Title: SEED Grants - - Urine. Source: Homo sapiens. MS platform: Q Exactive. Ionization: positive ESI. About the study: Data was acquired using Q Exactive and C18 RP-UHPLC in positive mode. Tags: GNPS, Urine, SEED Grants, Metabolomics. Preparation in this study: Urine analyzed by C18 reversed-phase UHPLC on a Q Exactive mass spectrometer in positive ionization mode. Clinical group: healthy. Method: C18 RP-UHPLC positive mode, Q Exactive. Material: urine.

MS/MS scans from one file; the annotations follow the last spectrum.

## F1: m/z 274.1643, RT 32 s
60.0812[17][C3H10N+]  70.0653[2]  71.0494[32][C4H7O+]  72.0810[2]  84.0808[9][C5H10N+ loss of C8H14O5]
85.0284[63][C4H5O2+ loss of C9H19NO3]  85.0648[10][C5H9O+ loss of C8H15NO4]  95.0491[3]  111.0553[2]  113.0596[91][C6H9O2+ loss of C7H15NO3]
114.0663[12]  116.0705[3]  126.0912[3]  130.0499[1]  130.0860[2]
131.0703[13][C6H11O3+ loss of C7H13NO2]  144.1018[6][C7H14NO2+ loss of C6H10O3]  145.0760[3]  159.0279[4][C6H7O5+ loss of C7H17N]  167.1177[6]
185.1284[10]  186.1319[2]  215.0914[21][C10H15O5+ loss of C3H9N]  227.1392[7]  231.1337[1]
255.1327[2]  257.1492[2]  274.1645[100][C13H24NO5+ precursor]
## F2: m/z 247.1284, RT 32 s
56.0499[5][C3H6N+ loss of C7H13NO5]  61.0401[4]  69.0702[7][C5H9+ loss of C5H10N2O5]  70.0290[25][C3H4NO+ loss of C7H15NO4]  70.0654[4]
72.0810[23][C4H10N+ loss of C6H9NO5]  74.0238[16][C2H4NO2+ loss of C8H15NO3]  84.0444[13][C4H6NO+ loss of C6H13NO4]  84.0808[4][C5H10N+ loss of C5H9NO5]  86.0965[100][C5H12N+ loss of C5H7NO5]
87.0553[4][C3H7N2O+ loss of C7H12O4]  88.0393[8][C3H6NO2+ loss of C7H13NO3]  102.0912[7][C5H12NO+ loss of C5H7NO4]  104.0528[9]  116.0705[16][C5H10NO2+ loss of C5H9NO3]
118.0862[18][C5H12NO2+ loss of C5H7NO3]  130.0498[11][C5H8NO3+ loss of C5H11NO2]  132.1018[28][C6H14NO2+ loss of C4H5NO3]  141.1019[5][C7H13N2O+ loss of C3H6O4]  155.1178[16][C8H15N2O+ loss of C2H4O4]
162.0219[16]  166.0861[11][C9H12NO2+ loss of CH7NO3]  183.1128[16][C9H15N2O2+ loss of CH2O2 + H2O]  184.0967[11][C9H14NO3+ loss of CH5NO2]  201.1232[68][C9H17N2O3+ loss of CH2O2]
212.0915[10][C10H14NO4+ loss of H2O + NH3]  229.1181[6][C10H17N2O4+ loss of H2O]  247.1287[14][C10H19N2O5+ precursor]
## F3: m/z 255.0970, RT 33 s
81.0336[14][C5H5O+ loss of C6H10N2O4]  83.0603[3][C4H7N2+ loss of C7H8O5]  84.0444[39][C4H6NO+ loss of C7H9NO4]  84.0808[9]  85.0284[11][C4H5O2+ loss of C7H10N2O3]
101.0708[3][C4H9N2O+ loss of C7H6O4]  108.0443[3]  109.0283[53][C6H5O2+ loss of C5H10N2O3]  112.0367[2]  121.0282[2]
126.0549[20][C6H8NO2+ loss of C5H7NO3]  129.0657[7][C5H9N2O2+ loss of C6H6O3]  130.0498[100][C5H8NO3+ loss of C6H7NO2]  130.0863[3]  131.0532[2]
147.0763[5][C5H11N2O3+ loss of C6H4O2]  148.1119[7]  150.0909[2]  167.1177[3]  175.1227[4]
191.1175[2]  195.1125[2]  197.0440[2]  209.1278[2]  210.0757[2][C10H12NO4+ loss of CH3NO]
237.0884[2]  237.1223[2]  238.0704[4][C11H12NO5+ loss of NH3]
## F4: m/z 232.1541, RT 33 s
60.0812[9][C3H10N+ loss of C8H12O4]  85.0284[100][C4H5O2+ loss of C7H17NO2]  86.0317[2]  144.1017[2]  173.0807[19][C8H13O4+ loss of C3H9N]
232.1542[36][C11H22NO4+ precursor]
## F5: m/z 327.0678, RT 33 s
61.0399[2]  70.0654[2]  85.0285[2]  100.0755[2]  107.0494[1]
110.0716[1]  114.0662[3]  120.0803[2]  129.0658[1]  130.0499[5]
132.0809[2]  148.0614[2]  151.0365[100][C6H8NaO3+ loss of C6H8O6]  152.0399[3]  152.0704[2]
166.0858[2]  181.0114[2]  194.0672[15]  194.1035[63]  195.0713[2]
195.1071[10]  199.0215[7][C6H8NaO6+ loss of C6H8O3]  243.0284[1]  244.0125[2]  264.1222[2]
292.1166[2]  310.1287[3]  327.0682[20][C12H16NaO9+ precursor]
## F6: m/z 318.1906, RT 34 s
60.0812[14][C3H10N+]  69.0702[19][C5H9+]  71.0494[13][C4H7O+]  84.0808[7][C5H10N+]  85.0284[21][C4H5O2+]
86.0965[29][C5H12N+]  93.0698[4][C7H9+]  97.0648[25][C6H9O+]  100.0757[6][C5H10NO+]  114.0660[4]
115.0753[46][C6H11O2+]  130.0501[4][C5H8NO3+ loss of C10H20O3]  139.0754[10][C8H11O2+ loss of C7H17NO4]  142.0862[8][C7H12NO2+ loss of C8H16O4]  143.0339[11][C6H7O4+ loss of C9H21NO2]
144.1015[5][C7H14NO2+ loss of C8H14O4]  155.1180[6]  157.0860[21][C8H13O3+ loss of C7H15NO3]  162.0220[7]  185.1280[5]
201.1232[50]  227.0888[7]  227.1387[4]  229.1185[6]  241.1071[8][C12H17O5+ loss of C3H11NO]
259.1169[5][C12H19O6+ loss of C3H9N]  273.1442[4]  318.1908[100][C15H28NO6+ precursor]
## F7: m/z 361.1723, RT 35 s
70.0290[58][C3H4NO+]  86.0965[100][C5H12N+]  87.0552[25][C3H7N2O+]  88.0393[38][C3H6NO2+]  114.0661[55][C4H8N3O+]
115.0502[49][C4H7N2O2+]  120.0807[57][C8H10N+]  121.0646[22][C8H9O+]  125.0593[16][C7H9O2+]  130.0499[26][C5H8NO3+]
132.1020[36][C6H14NO2+]  144.0657[18][C6H10NO3+]  155.1177[16][C8H15N2O+]  157.0607[42][C6H9N2O3+]  158.0444[22][C6H8NO4+]
166.0860[67][C9H12NO2+ loss of C5H13N3O5]  169.0496[55][C8H9O4+ loss of C6H16N4O3]  183.1124[24][C9H15N2O2+ loss of C5H10N2O5]  184.0966[69][C9H14NO3+ loss of C5H11N3O4]  185.0558[81][C7H9N2O4+ loss of C7H16N2O3]
195.0400[29][C8H7N2O4+ loss of C6H18N2O3]  201.1229[20][C9H17N2O3+ loss of C5H8N2O4]  212.0664[36][C8H10N3O4+ loss of C6H15NO3]  230.0770[64][C8H12N3O5+ loss of C6H13NO2]  231.0610[31][C8H11N2O6+ loss of C6H14N2O]
280.1286[33][C13H18N3O4+ loss of CH7NO3]  298.1393[35][C13H20N3O5+ loss of CH5NO2]  326.1349[16][C14H20N3O6+ loss of H2O + NH3]
## F8: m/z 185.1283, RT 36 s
98.0599[8][C5H8NO+ loss of C4H9NO]  100.0756[7][C5H10NO+ loss of C4H7NO]  125.0233[3]  125.1073[25][C7H13N2+ loss of C2H4O2]  126.0912[100][C7H12NO+ loss of C2H5NO]
127.0947[3]  143.1178[13][C7H15N2O+ loss of C2H2O]  166.0860[1]  167.1180[1]  185.1283[17][C9H17N2O2+ precursor]

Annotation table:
F1 (274.1643): Lipid: CAR 6:1;O (C13H23NO5, [M+H]+). Only the carbons, unsaturation and extra oxygens of the chain are known.
F2 (247.1284): Likely formula C10H18N2O5 ([M+H]+, ion C10H19N2O5+). (p = 0.93).
Possible structures for C10H18N2O5 [M+H]+ (probability): beta-Aspartylleucine, CC(C)CC(NC(=O)CC(N)C(=O)O)C(=O)O: 0.43; Asp-Ile, CCC(C)C(NC(=O)C(N)CC(=O)O)C(=O)O: 0.03; something else: 0.54
F3 (255.0970): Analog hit: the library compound | CC=CC=CC(=O)NC(CCC(N)=O)C(=O)O | [M+H]+ | delta +13.9793 | +O -H2. Ion C11H15N2O5+, neutral C11H14N2O5. Most simply CH2 oxidized to a carbonyl, position undetermined. The scaffold is a hypothesis.
F4 (232.1541): [M+H]+ of CAR 4:0, C11H21NO4 (rule-based lipid annotation).
F5 (327.0678): Likely formula C12H16O9 ([M+Na]+, ion C12H16NaO9+).
Possible structures for C12H16O9 [M+Na]+ (probability): CC1=C(OC2OC(C(=O)O)C(O)C(O)C2O)C(=O)C(C)O1 (in silico): 0.11; something else: 0.89
F6 (318.1906): Level 3: CAR 8:1;O2 | C15H27NO6 | [M+H]+.
F7 (361.1723): Likely formula C14H24N4O7 ([M+H]+, ion C14H25N4O7+). (p = 0.96)
F8 (185.1283): Composition C9H17N2O2+; not identified further. (p = 1.00)
